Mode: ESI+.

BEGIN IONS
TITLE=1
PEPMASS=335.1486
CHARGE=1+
183.1173 19 C14H15+
187.1120 22 C13H15O+
201.1276 25 C14H17O+
215.1065 27 C14H15O2+
229.1221 30 C15H17O2+
243.1378 30 C16H19O2+ loss of C2H4O4
271.1328 42 C17H19O3+ loss of CH2O2 + H2O
275.1286 19 C16H19O4+ loss of C2H4O2
289.1434 41 C17H21O4+ loss of CH2O2
299.1274 32 C18H19O4+ loss of 2 H2O
317.1016 19
317.1389 56 C18H21O5+ loss of H2O
317.1752 23
335.1489 100 precursor
END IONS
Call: The ion is C18H23O6+. (p = 1.00). It comes off at 312 s.

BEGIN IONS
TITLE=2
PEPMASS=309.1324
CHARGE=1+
157.1015 39 C12H13+
159.1172 35 C12H15+
161.0962 34 C11H13O+
171.1168 35 C13H15+
175.1115 36 C12H15O+
199.1119 41 C14H15O+
203.1069 53 C13H15O2+
217.1227 60 C14H17O2+ loss of C2H4O4
227.1071 35 C15H15O2+ loss of CH6O4
245.1164 86 C15H17O3+ loss of CH2O2 + H2O
263.1285 76 C15H19O4+ loss of CH2O2
273.1121 38 C16H17O4+ loss of 2 H2O
291.1236 74 C16H19O5+ loss of H2O
309.1337 100 precursor
END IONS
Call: C16H21O6+; most likely C16H20O6 as [M+H]+. No structure assigned. (p = 0.96). It comes off at 291 s.

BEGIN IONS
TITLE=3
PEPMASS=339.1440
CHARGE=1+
145.1009 34
173.0961 31 C12H13O+
187.1118 42 C13H15O+
215.1068 52 C14H15O2+
229.1225 57 C15H17O2+
233.1170 35 C14H17O3+
247.1322 39 C15H19O3+ loss of C2H4O4
257.1171 53 C16H17O3+ loss of CH6O4
261.1125 48 C15H17O4+ loss of C2H6O3
275.1274 89 C16H19O4+ loss of CH2O2 + H2O
293.1386 49 C16H21O5+ loss of CH2O2
303.1227 66 C17H19O5+ loss of 2 H2O
321.1343 100 C17H21O6+ loss of H2O
339.1440 75 precursor
END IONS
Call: C17H23O7+; most likely C17H22O7 as [M+H]+. No structure assigned. (p = 0.92). It comes off at 288 s.

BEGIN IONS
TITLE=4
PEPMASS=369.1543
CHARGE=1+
157.1015 41 C12H13+
171.1167 42 C13H15+
189.0916 43 C12H13O2+
203.1065 61 C13H15O2+
217.1227 52 C14H17O2+
241.1223 49 C16H17O2+
245.1171 65 C15H17O3+
259.1329 87 C16H19O3+
287.1276 91 C17H19O4+ loss of CH6O4
305.1379 100 C17H21O5+ loss of CH2O2 + H2O
315.1213 42
323.1496 49 C17H23O6+ loss of CH2O2
333.1324 100 C18H21O6+ loss of 2 H2O
351.1445 94 C18H23O7+ loss of H2O
END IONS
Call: C18H25O8+; most likely C18H24O8 as [M+H]+. No structure assigned. (p = 0.95). It comes off at 315 s.

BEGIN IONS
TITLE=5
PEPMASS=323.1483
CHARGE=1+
95.0492 39 C6H7O+
145.1012 34
171.1169 38 C13H15+
213.1272 36 C15H17O+
217.1227 45 C14H17O2+
231.1379 55 C15H19O2+ loss of C2H4O4
241.1223 37 C16H17O2+ loss of CH6O4
245.1169 33 C15H17O3+ loss of C2H6O3
259.1325 76 C16H19O3+ loss of CH2O2 + H2O
277.1432 60 C16H21O4+ loss of CH2O2
287.1277 38 C17H19O4+ loss of 2 H2O
305.1015 45
305.1381 83 C17H21O5+ loss of H2O
323.1482 100 precursor
END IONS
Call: The ion is C17H23O6+. (p = 1.00). It comes off at 315 s.

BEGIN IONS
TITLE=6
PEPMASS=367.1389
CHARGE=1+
215.1073 53 C14H15O2+
229.1221 49 C15H17O2+
257.1168 68 C16H17O3+
275.1279 56 C16H19O4+ loss of C2H4O4
285.1118 55 C17H17O4+ loss of CH6O4
285.1481 54
303.1222 98 C17H19O5+ loss of CH2O2 + H2O
303.1584 68
321.1338 61 C17H21O6+ loss of CH2O2
331.1172 58 C18H19O6+ loss of 2 H2O
331.1541 67
349.1289 87 C18H21O7+ loss of H2O
349.1668 58
367.1377 100 precursor
END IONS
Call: C18H23O8+; most likely C18H22O8 as [M+H]+. No structure assigned. (p = 0.89). It comes off at 286 s.

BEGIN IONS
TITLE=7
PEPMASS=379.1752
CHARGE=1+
241.1220 27 C16H17O2+
255.1377 26 C17H19O2+
269.1185 26
269.1531 34 C18H21O2+
287.1276 37 C17H19O4+ loss of C3H8O3
297.1479 37 C19H21O3+ loss of CH6O4
315.1223 41 C18H19O5+ loss of C2H8O2
315.1586 52 C19H23O4+ loss of CH2O2 + H2O
333.1322 34 C18H21O6+ loss of C2H6O
333.1698 38 C19H25O5+ loss of CH2O2
343.1542 46 C20H23O5+ loss of 2 H2O
361.1270 53
361.1656 70 C20H25O6+ loss of H2O
379.1748 100 precursor
END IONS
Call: C20H27O7+; most likely C20H26O7 as [M+H]+. No structure assigned. (p = 0.92). It comes off at 319 s.

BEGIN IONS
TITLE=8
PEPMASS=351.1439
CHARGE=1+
157.1012 24 C12H13+
171.1169 23 C13H15+
241.1229 27 C16H17O2+
245.1163 26
259.1331 34 C16H19O3+ loss of C2H4O4
269.1180 25 C17H17O3+ loss of CH6O4
287.1276 47 C17H19O4+ loss of CH2O2 + H2O
287.1639 32
305.1382 42 C17H21O5+ loss of CH2O2
315.1220 32 C18H19O5+ loss of 2 H2O
315.1585 31
333.1339 50 C18H21O6+ loss of H2O
333.1700 35
351.1435 100 precursor
END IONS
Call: The ion is C18H23O7+. (p = 1.00). It comes off at 313 s.

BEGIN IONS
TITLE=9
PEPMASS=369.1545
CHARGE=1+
157.1010 34 C12H13+
231.1017 33 C14H15O3+
231.1384 34 C15H19O2+
241.1224 40 C16H17O2+
245.1177 47 C15H17O3+
259.1325 67 C16H19O3+
277.1434 37 C16H21O4+ loss of C2H4O4
287.1274 100 C17H19O4+ loss of CH6O4
291.1222 38 C16H19O5+ loss of C2H6O3
305.1376 100 C17H21O5+ loss of CH2O2 + H2O
315.1220 41 C18H19O5+ loss of 3 H2O
323.1489 34 C17H23O6+ loss of CH2O2
333.1329 82 C18H21O6+ loss of 2 H2O
351.1443 91 C18H23O7+ loss of H2O
END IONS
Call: C18H25O8+; most likely C18H24O8 as [M+H]+. No structure assigned. (p = 0.98). It comes off at 298 s.

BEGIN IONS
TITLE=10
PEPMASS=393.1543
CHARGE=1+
183.1167 19 C14H15+
241.1222 21 C16H17O2+
255.1375 21 C17H19O2+
269.1174 24 C17H17O3+
283.1326 28 C18H19O3+
287.1279 22 C17H19O4+
301.1437 27 C18H21O4+ loss of C2H4O4
311.1272 30 C19H19O4+ loss of CH6O4
311.1636 18
329.1385 49 C19H21O5+ loss of CH2O2 + H2O
347.1496 36 C19H23O6+ loss of CH2O2
357.1335 31 C20H21O6+ loss of 2 H2O
375.1439 51 C20H23O7+ loss of H2O
393.1545 100 precursor
END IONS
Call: The ion is C20H25O8+. (p = 1.00). It comes off at 295 s.

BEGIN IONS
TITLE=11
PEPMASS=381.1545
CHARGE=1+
181.1415 42
215.1074 43 C14H15O2+
229.1223 42 C15H17O2+
243.1383 36 C16H19O2+
257.1172 37 C16H17O3+
271.1324 75 C17H19O3+
275.1272 40 C16H19O4+
289.1431 48 C17H21O4+ loss of C2H4O4
299.1275 64 C18H19O4+ loss of CH6O4
317.1381 97 C18H21O5+ loss of CH2O2 + H2O
335.1487 66 C18H23O6+ loss of CH2O2
345.1333 75 C19H21O6+ loss of 2 H2O
363.1441 100 C19H23O7+ loss of H2O
381.1541 95 precursor
END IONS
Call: C19H25O8+; most likely C19H24O8 as [M+H]+. No structure assigned. (p = 0.96). It comes off at 294 s.

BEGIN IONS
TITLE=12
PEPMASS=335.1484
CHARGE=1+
119.0857 24 C9H11+
159.1172 23 C12H15+
173.0960 28 C12H13O+
187.1116 28 C13H15O+
215.1064 25 C14H15O2+
225.1277 29 C16H17O+
229.1222 43 C15H17O2+
243.1378 41 C16H19O2+ loss of C2H4O4
271.1329 59 C17H19O3+ loss of CH2O2 + H2O
289.1438 48 C17H21O4+ loss of CH2O2
299.1279 27 C18H19O4+ loss of 2 H2O
317.1391 69 C18H21O5+ loss of H2O
317.1763 27
335.1498 100 precursor
END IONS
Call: The ion is C18H23O6+. (p = 1.00). It comes off at 301 s.

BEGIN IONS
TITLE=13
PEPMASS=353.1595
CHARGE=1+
201.1273 36 C14H17O+
215.1068 42 C14H15O2+
229.1228 44 C15H17O2+
243.1381 54 C16H19O2+
261.1111 34
271.1327 55 C17H19O3+ loss of CH6O4
289.1074 36 C16H17O5+ loss of C2H8O2
289.1433 100 C17H21O4+ loss of CH2O2 + H2O
299.1276 40 C18H19O4+ loss of 3 H2O
307.1172 35 C16H19O6+ loss of C2H6O
307.1544 40 C17H23O5+ loss of CH2O2
317.1384 78 C18H21O5+ loss of 2 H2O
335.1492 100 C18H23O6+ loss of H2O
353.1598 61 precursor
END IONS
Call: C18H25O7+; most likely C18H24O7 as [M+H]+. No structure assigned. (p = 0.91). It comes off at 301 s.

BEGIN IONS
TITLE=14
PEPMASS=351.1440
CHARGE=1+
157.1011 25 C12H13+
241.1225 33 C16H17O2+
245.1169 25 C15H17O3+
259.1324 34 C16H19O3+ loss of C2H4O4
269.1174 30 C17H17O3+ loss of CH6O4
269.1514 27
287.1274 56 C17H19O4+ loss of CH2O2 + H2O
287.1633 33
305.1380 49 C17H21O5+ loss of CH2O2
315.1219 32 C18H19O5+ loss of 2 H2O
315.1585 27
333.1328 57 C18H21O6+ loss of H2O
333.1703 45
351.1429 100 precursor
END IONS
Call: The ion is C18H23O7+. (p = 1.00). It comes off at 319 s.

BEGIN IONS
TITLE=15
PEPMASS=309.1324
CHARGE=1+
145.1012 27
157.1012 29 C12H13+
159.1172 34 C12H15+
175.1118 40 C12H15O+
203.1071 49 C13H15O2+
217.1227 61 C14H17O2+ loss of C2H4O4
227.1073 30 C15H15O2+ loss of CH6O4
231.1008 27 C14H15O3+ loss of C2H6O3
245.1174 80 C15H17O3+ loss of CH2O2 + H2O
263.1273 63 C15H19O4+ loss of CH2O2
273.1121 42 C16H17O4+ loss of 2 H2O
291.1236 76 C16H19O5+ loss of H2O
291.1600 29
309.1327 100 precursor
END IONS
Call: The ion is C16H21O6+. (p = 1.00). It comes off at 304 s.

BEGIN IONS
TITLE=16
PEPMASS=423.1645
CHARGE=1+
109.0649 33 C7H9O+
229.1207 27
253.1229 27 C17H17O2+
267.1373 29 C18H19O2+
271.1334 35 C17H19O3+
295.1322 37 C19H19O3+
299.1276 31 C18H19O4+
313.1429 44 C19H21O4+
341.1391 54 C20H21O5+ loss of CH6O4
359.1495 59 C20H23O6+ loss of CH2O2 + H2O
377.1621 29
387.1405 55
405.1539 70 C21H25O8+ loss of H2O
423.1640 100 precursor
END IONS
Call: C21H27O9+; most likely C21H26O9 as [M+H]+. No structure assigned. Likely class: Prenol lipids. (p = 0.93). It comes off at 291 s.

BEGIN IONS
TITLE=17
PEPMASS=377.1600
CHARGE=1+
95.0493 19 C6H7O+
107.0857 19 C8H11+
125.1327 20 C9H17+
135.1170 22 C10H15+
164.9893 21
267.1384 21 C18H19O2+
271.1324 22 C17H19O3+
285.1485 25 C18H21O3+ loss of C2H4O4
295.1327 23 C19H19O3+ loss of CH6O4
313.1432 57 C19H21O4+ loss of CH2O2 + H2O
331.1551 32 C19H23O5+ loss of CH2O2
341.1395 31 C20H21O5+ loss of 2 H2O
359.1505 52
377.1597 100 precursor
END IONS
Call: The ion is C20H25O7+. (p = 1.00). It comes off at 310 s.

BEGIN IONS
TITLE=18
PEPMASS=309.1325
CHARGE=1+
157.1011 31 C12H13+
159.1166 34 C12H15+
171.1170 31 C13H15+
175.1122 33 C12H15O+
199.1120 39 C14H15O+
203.1067 52 C13H15O2+
217.1223 60 C14H17O2+ loss of C2H4O4
245.1171 78 C15H17O3+ loss of CH2O2 + H2O
245.1536 31
263.1281 62 C15H19O4+ loss of CH2O2
273.1133 38 C16H17O4+ loss of 2 H2O
291.1224 81 C16H19O5+ loss of H2O
291.1592 40
309.1325 100 precursor
END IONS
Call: The ion is C16H21O6+. (p = 1.00). It comes off at 310 s.

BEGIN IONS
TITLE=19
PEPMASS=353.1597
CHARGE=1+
187.1117 34 C13H15O+
201.1276 38 C14H17O+
215.1070 34 C14H15O2+
229.1223 44 C15H17O2+
243.1383 55 C16H19O2+
247.1326 46 C15H19O3+
271.1327 74 C17H19O3+ loss of CH6O4
289.1075 33 C16H17O5+ loss of C2H8O2
289.1433 100 C17H21O4+ loss of CH2O2 + H2O
307.1540 49 C17H23O5+ loss of CH2O2
317.1385 68 C18H21O5+ loss of 2 H2O
335.1117 39
335.1498 89 C18H23O6+ loss of H2O
353.1600 87 precursor
END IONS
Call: C18H25O7+; most likely C18H24O7 as [M+H]+. No structure assigned. (p = 0.91). It comes off at 307 s.

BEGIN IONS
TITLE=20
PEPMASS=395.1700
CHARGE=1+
157.1014 35 C12H13+
229.1225 39 C15H17O2+
243.1377 34 C16H19O2+
271.1330 41 C17H19O3+
285.1483 61 C18H21O3+
303.1593 41 C18H23O4+ loss of C2H4O4
313.1428 73 C19H21O4+ loss of CH6O4
331.1173 37 C18H19O6+ loss of C2H8O2
331.1545 97 C19H23O5+ loss of CH2O2 + H2O
349.1659 52 C19H25O6+ loss of CH2O2
359.1493 86 C20H23O6+ loss of 2 H2O
377.1167 37
377.1609 100 C20H25O7+ loss of H2O
395.1713 91 precursor
END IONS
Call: C20H27O8+; most likely C20H26O8 as [M+H]+. No structure assigned. Likely class: Prenol lipids. (p = 0.95). It comes off at 306 s.

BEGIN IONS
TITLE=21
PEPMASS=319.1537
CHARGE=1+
109.0648 22 C7H9O+
119.0858 23 C9H11+
157.1015 31 C12H13+
171.1168 32 C13H15+
185.1322 21 C14H17+
199.1116 26 C14H15O+
213.1278 28 C15H17O+
227.1429 20 C16H19O+ loss of C2H4O4
255.1380 52 C17H19O2+ loss of CH2O2 + H2O
273.1488 48 C17H21O3+ loss of CH2O2
283.1323 21 C18H19O3+ loss of 2 H2O
301.1125 24
301.1449 51
319.1559 100 precursor
END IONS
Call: The ion is C18H23O5+. (p = 1.00). It comes off at 317 s.

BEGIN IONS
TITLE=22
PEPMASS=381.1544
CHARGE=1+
105.0698 69 C8H9+
119.0855 51 C9H11+
229.1224 47 C15H17O2+
243.1377 42 C16H19O2+
271.1326 69 C17H19O3+
289.1433 49 C17H21O4+ loss of C2H4O4
299.1274 74 C18H19O4+ loss of CH6O4
299.1638 43
317.1384 100 C18H21O5+ loss of CH2O2 + H2O
335.1492 53 C18H23O6+ loss of CH2O2
345.1337 75 C19H21O6+ loss of 2 H2O
345.1707 43
363.1443 99 C19H23O7+ loss of H2O
381.1540 94 precursor
END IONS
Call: C19H25O8+; most likely C19H24O8 as [M+H]+. No structure assigned. (p = 0.95). It comes off at 313 s.

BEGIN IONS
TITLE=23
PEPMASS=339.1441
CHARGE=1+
173.0960 38 C12H13O+
187.1116 49 C13H15O+
229.1223 54 C15H17O2+
231.1376 40 C15H19O2+
233.1168 38 C14H17O3+
247.1325 54 C15H19O3+ loss of C2H4O4
257.1167 68 C16H17O3+ loss of CH6O4
275.1277 88 C16H19O4+ loss of CH2O2 + H2O
293.1384 67 C16H21O5+ loss of CH2O2
303.1223 100 C17H19O5+ loss of 2 H2O
303.1583 48
321.1330 97 C17H21O6+ loss of H2O
321.1705 49
339.1430 77 precursor
END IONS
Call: C17H23O7+; most likely C17H22O7 as [M+H]+. No structure assigned. (p = 0.97). It comes off at 317 s.

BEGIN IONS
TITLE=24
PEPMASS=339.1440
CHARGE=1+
173.0962 38 C12H13O+
187.1118 46 C13H15O+
215.1072 46 C14H15O2+
229.1228 76 C15H17O2+
233.1171 44 C14H17O3+
247.1324 55 C15H19O3+ loss of C2H4O4
257.1172 49 C16H17O3+ loss of CH6O4
257.1544 38
275.1276 91 C16H19O4+ loss of CH2O2 + H2O
293.1384 65 C16H21O5+ loss of CH2O2
303.1225 75 C17H19O5+ loss of 2 H2O
321.1335 100 C17H21O6+ loss of H2O
321.1698 45
339.1437 91 precursor
END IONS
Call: C17H23O7+; most likely C17H22O7 as [M+H]+. No structure assigned. (p = 0.91). It comes off at 312 s.

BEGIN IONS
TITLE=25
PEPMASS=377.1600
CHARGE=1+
95.0494 23 C6H7O+
157.1009 18 C12H13+
253.1219 19 C17H17O2+
267.1373 25 C18H19O2+
269.1534 18 C18H21O2+
271.1326 25 C17H19O3+
273.9350 25
285.1481 22 C18H21O3+ loss of C2H4O4
295.1320 19 C19H19O3+ loss of CH6O4
313.1429 48 C19H21O4+ loss of CH2O2 + H2O
331.1540 33 C19H23O5+ loss of CH2O2
341.1388 32 C20H21O5+ loss of 2 H2O
359.1502 53 C20H23O6+ loss of H2O
377.1592 100 precursor
END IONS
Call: The ion is C20H25O7+. (p = 1.00). It comes off at 305 s.

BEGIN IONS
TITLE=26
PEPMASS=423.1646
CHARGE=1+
211.1119 32 C15H15O+
243.1385 32 C16H19O2+
267.1383 38 C18H19O2+
295.1329 40 C19H19O3+
299.1282 41 C18H19O4+
313.1434 48 C19H21O4+
341.1390 63 C20H21O5+ loss of CH6O4
345.1319 32
359.1495 77 C20H23O6+ loss of CH2O2 + H2O
369.1326 35 C21H21O6+ loss of 3 H2O
377.1595 38 C20H25O7+ loss of CH2O2
387.1404 58
405.1535 83 C21H25O8+ loss of H2O
423.1638 100 precursor
END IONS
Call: C21H27O9+; most likely C21H26O9 as [M+H]+. No structure assigned. Likely class: Prenol lipids. (p = 0.92). It comes off at 297 s.

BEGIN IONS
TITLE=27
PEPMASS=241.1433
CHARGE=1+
97.0649 20 C6H9O+
99.0441 21 C5H7O2+
109.1012 31 C8H13+
135.0804 27 C9H11O+
149.0961 17 C10H13O+ loss of C3H8O3
163.1118 32 C11H15O+ loss of C2H6O3
167.0704 45 C9H11O3+ loss of C4H10O
177.0912 16 C11H13O2+ loss of C2H8O2
181.0860 100 C10H13O3+ loss of C3H8O
195.1016 33 C11H15O3+ loss of C2H6O
205.1224 15 C13H17O2+ loss of 2 H2O
223.0964 15
223.1324 18 C13H19O3+ loss of H2O
241.1428 31 precursor
END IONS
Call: C13H21O4+; most likely C13H20O4 as [M+H]+. No structure assigned. (p = 0.97). It comes off at 288 s.

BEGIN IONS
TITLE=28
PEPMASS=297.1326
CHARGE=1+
105.0699 39 C8H9+
107.0855 36 C8H11+
145.1014 42
151.0757 42 C9H11O2+
187.1116 55 C13H15O+
191.1071 75 C12H15O2+
205.1223 64 C13H17O2+ loss of C2H4O4
215.1070 66 C14H15O2+ loss of CH6O4
219.1019 67 C13H15O3+ loss of C2H6O3
233.1169 100 C14H17O3+ loss of CH2O2 + H2O
251.1267 67
261.1123 71 C15H17O4+ loss of 2 H2O
279.1229 84 C15H19O5+ loss of H2O
297.1303 64 precursor
END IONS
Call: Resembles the [M+H]+ spectrum of Burrodin (C=C1C(=O)OC2CC(C)C3C(O)CC(=O)C3(C)CC12, m/z 265.1434); the precursor differs by +O2. That gives C15H20O6 ([M+H]+). The link is tentative. It comes off at 312 s.

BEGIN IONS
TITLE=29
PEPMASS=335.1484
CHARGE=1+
157.1015 21 C12H13+
159.1169 20 C12H15+
171.1171 20 C13H15+
183.1169 20 C14H15+
225.1272 20 C16H17O+
229.1221 27 C15H17O2+
243.1380 32 C16H19O2+ loss of C2H4O4
271.1328 45 C17H19O3+ loss of CH2O2 + H2O
289.1439 38 C17H21O4+ loss of CH2O2
299.1277 23 C18H19O4+ loss of 2 H2O
303.1699 22
317.1390 57 C18H21O5+ loss of H2O
317.1756 25
335.1495 100 precursor
END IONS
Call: The ion is C18H23O6+. (p = 1.00). It comes off at 306 s.

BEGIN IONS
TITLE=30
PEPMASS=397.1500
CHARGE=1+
243.1378 42 C16H19O2+
259.1329 42 C16H19O3+
269.1175 45 C17H17O3+
273.1129 42 C16H17O4+
287.1274 75 C17H19O4+
315.1224 86 C18H19O5+ loss of CH6O4
315.1580 51
333.1330 100 C18H21O6+ loss of CH2O2 + H2O
333.1702 57
351.1440 51 C18H23O7+ loss of CH2O2
361.1278 83 C19H21O7+ loss of 2 H2O
361.1660 62
379.1334 61
379.1829 69
END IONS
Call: C19H25O9+; most likely C19H24O9 as [M+H]+. No structure assigned. (p = 0.92). It comes off at 297 s.

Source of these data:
Source given for the study: environmental samples
Mass spectrometer: Q Exactive
Method: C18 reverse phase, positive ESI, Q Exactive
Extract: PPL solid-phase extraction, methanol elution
Latitude and longitude as deposited: 34.85 N, 121.53 W
Material: seawater dissolved organic matter
Dataset: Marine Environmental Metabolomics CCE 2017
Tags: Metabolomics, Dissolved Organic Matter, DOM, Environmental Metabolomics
